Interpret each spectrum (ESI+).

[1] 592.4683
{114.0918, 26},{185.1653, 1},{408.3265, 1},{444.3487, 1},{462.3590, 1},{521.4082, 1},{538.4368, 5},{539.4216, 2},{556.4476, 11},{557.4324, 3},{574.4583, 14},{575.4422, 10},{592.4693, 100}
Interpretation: Composition C34H62N3O5+; not identified further. Likely class: Steroids and steroid derivatives. Confidence 1.00. tR 375 s.
Assigned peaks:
- m/z 592.4693 precursor
- m/z 575.4422 C34H59N2O5+
- m/z 574.4583 C34H60N3O4+
- m/z 557.4324 C34H57N2O4+
- m/z 556.4476 C34H58N3O3+
- m/z 539.4216 C34H55N2O3+
- m/z 538.4368 C34H56N3O2+
- m/z 185.1653 C10H21N2O+
- m/z 114.0918 C6H12NO+

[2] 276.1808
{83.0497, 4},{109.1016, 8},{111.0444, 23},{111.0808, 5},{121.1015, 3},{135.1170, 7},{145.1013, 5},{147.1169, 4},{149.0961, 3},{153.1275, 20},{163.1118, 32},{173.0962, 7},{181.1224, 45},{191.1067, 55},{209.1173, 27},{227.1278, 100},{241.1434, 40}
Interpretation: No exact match. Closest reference: 4-Oxododecanedioic acid, O=C(O)CCCCCCCC(=O)CCC(=O)O ([M+NH4]+ 262.1649), shifted by +14.0157 (+CH2). That gives C13H22O5 ([M+NH4]+). Reads as one more CH2 (methylated form or homolog). The formula is firmer than the structure. tR 376 s.
Assigned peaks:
- m/z 241.1434 C13H21O4+
- m/z 227.1278 C12H19O4+
- m/z 209.1173 C12H17O3+
- m/z 191.1067 C12H15O2+
- m/z 181.1224 C11H17O2+
- m/z 173.0962 C12H13O+
- m/z 163.1118 C11H15O+
- m/z 153.1275 C10H17O+
- m/z 149.0961 C10H13O+
- m/z 147.1169 C11H15+
- m/z 145.1013 C11H13+
- m/z 135.1170 C10H15+
- m/z 121.1015 C9H13+
- m/z 111.0808 C7H11O+
- m/z 111.0444 C6H7O2+
- m/z 109.1016 C8H13+
- m/z 83.0497 C5H7O+

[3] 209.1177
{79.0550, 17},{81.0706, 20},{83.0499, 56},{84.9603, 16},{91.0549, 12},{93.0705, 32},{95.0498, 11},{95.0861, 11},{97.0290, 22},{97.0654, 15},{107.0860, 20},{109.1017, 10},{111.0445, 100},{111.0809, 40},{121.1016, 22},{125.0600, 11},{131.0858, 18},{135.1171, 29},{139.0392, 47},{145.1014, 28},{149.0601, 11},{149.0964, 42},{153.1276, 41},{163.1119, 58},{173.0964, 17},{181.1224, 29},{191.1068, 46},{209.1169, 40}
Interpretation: Composition C12H17O3+; not identified further. Confidence 1.00. tR 377 s.
Assigned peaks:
- m/z 209.1169 precursor
- m/z 191.1068 C12H15O2+
- m/z 181.1224 C11H17O2+
- m/z 173.0964 C12H13O+
- m/z 163.1119 C11H15O+
- m/z 153.1276 C10H17O+
- m/z 149.0964 C10H13O+
- m/z 149.0601 C9H9O2+
- m/z 145.1014 C11H13+
- m/z 139.0392 C7H7O3+
- m/z 135.1171 C10H15+
- m/z 131.0858 C10H11+
- m/z 125.0600 C7H9O2+
- m/z 121.1016 C9H13+
- m/z 111.0809 C7H11O+
- m/z 111.0445 C6H7O2+
- m/z 109.1017 C8H13+
- m/z 107.0860 C8H11+
- m/z 97.0654 C6H9O+
- m/z 97.0290 C5H5O2+
- m/z 95.0861 C7H11+
- m/z 95.0498 C6H7O+
- m/z 93.0705 C7H9+
- m/z 91.0549 C7H7+
- m/z 83.0499 C5H7O+
- m/z 81.0706 C6H9+
- m/z 79.0550 C6H7+

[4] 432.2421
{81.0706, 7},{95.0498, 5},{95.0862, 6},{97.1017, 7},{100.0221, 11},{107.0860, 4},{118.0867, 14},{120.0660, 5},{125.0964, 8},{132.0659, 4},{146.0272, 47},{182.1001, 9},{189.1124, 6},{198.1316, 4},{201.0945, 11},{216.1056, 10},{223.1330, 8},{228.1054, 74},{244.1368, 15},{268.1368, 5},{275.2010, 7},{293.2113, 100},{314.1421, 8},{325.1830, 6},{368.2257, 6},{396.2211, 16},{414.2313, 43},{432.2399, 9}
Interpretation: C21H38NO6S+; most likely C21H37NO6S as [M+H]+. No structure assigned. Confidence 0.91. tR 378 s.
Assigned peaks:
- m/z 432.2399 precursor
- m/z 414.2313 C21H36NO5S+
- m/z 396.2211 C21H34NO4S+
- m/z 368.2257 C20H34NO3S+
- m/z 325.1830 C18H29O3S+
- m/z 314.1421 C15H24NO4S+
- m/z 293.2113 C18H29O3+
- m/z 275.2010 C18H27O2+
- m/z 268.1368 C14H22NO2S+
- m/z 244.1368 C12H22NO2S+
- m/z 228.1054 C11H18NO2S+
- m/z 223.1330 C13H19O3+
- m/z 216.1056 C10H18NO2S+
- m/z 201.0945 C10H17O2S+
- m/z 198.1316 C11H20NS+
- m/z 189.1124 C9H17O4+
- m/z 182.1001 C10H16NS+
- m/z 146.0272 C5H8NO2S+
- m/z 132.0659 C5H10NO3+
- m/z 125.0964 C8H13O+
- m/z 120.0660 C4H10NO3+
- m/z 118.0867 C5H12NO2+
- m/z 107.0860 C8H11+
- m/z 100.0221 C4H6NS+
- m/z 97.1017 C7H13+
- m/z 95.0862 C7H11+
- m/z 95.0498 C6H7O+
- m/z 81.0706 C6H9+
Structure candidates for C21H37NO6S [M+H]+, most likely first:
- CCCCCC(O)C(C=CC(=O)CCCCCCCC(=O)O)SCC(N)C(=O)O (in silico) 13%
- CCCCCC1OC1C(CC(=O)CCCCCCCC(=O)O)SCC(N)C(=O)O (in silico) 7%
- not listed 80%

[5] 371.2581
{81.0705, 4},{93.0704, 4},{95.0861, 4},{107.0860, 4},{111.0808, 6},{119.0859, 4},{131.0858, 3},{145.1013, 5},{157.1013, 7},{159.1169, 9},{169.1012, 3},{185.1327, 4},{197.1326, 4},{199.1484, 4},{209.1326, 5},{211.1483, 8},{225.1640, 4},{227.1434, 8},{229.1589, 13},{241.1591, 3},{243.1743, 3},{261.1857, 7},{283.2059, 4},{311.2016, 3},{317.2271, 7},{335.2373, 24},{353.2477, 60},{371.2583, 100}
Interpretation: Composition C24H35O3+; not identified further. Likely class: Steroids and steroid derivatives. Confidence 1.00. tR 380 s.
Assigned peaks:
- m/z 371.2583 precursor
- m/z 353.2477 C24H33O2+
- m/z 335.2373 C24H31O+
- m/z 317.2271 C24H29+
- m/z 311.2016 C21H27O2+
- m/z 283.2059 C20H27O+
- m/z 261.1857 C17H25O2+
- m/z 243.1743 C17H23O+
- m/z 241.1591 C17H21O+
- m/z 229.1589 C16H21O+
- m/z 227.1434 C16H19O+
- m/z 225.1640 C17H21+
- m/z 211.1483 C16H19+
- m/z 209.1326 C16H17+
- m/z 199.1484 C15H19+
- m/z 197.1326 C15H17+
- m/z 185.1327 C14H17+
- m/z 169.1012 C13H13+
- m/z 159.1169 C12H15+
- m/z 157.1013 C12H13+
- m/z 145.1013 C11H13+
- m/z 131.0858 C10H11+
- m/z 119.0859 C9H11+
- m/z 111.0808 C7H11O+
- m/z 107.0860 C8H11+
- m/z 95.0861 C7H11+
- m/z 93.0704 C7H9+
- m/z 81.0705 C6H9+

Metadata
Organism: Mus musculus
Instrument: Q Exactive
Study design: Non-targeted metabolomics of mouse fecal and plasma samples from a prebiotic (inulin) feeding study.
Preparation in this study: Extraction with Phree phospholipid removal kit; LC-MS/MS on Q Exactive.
Material: feces
Extract: Phree phospholipid removal kit
Treatment: inulin prebiotic
Project: Plasma and Fecal Samples
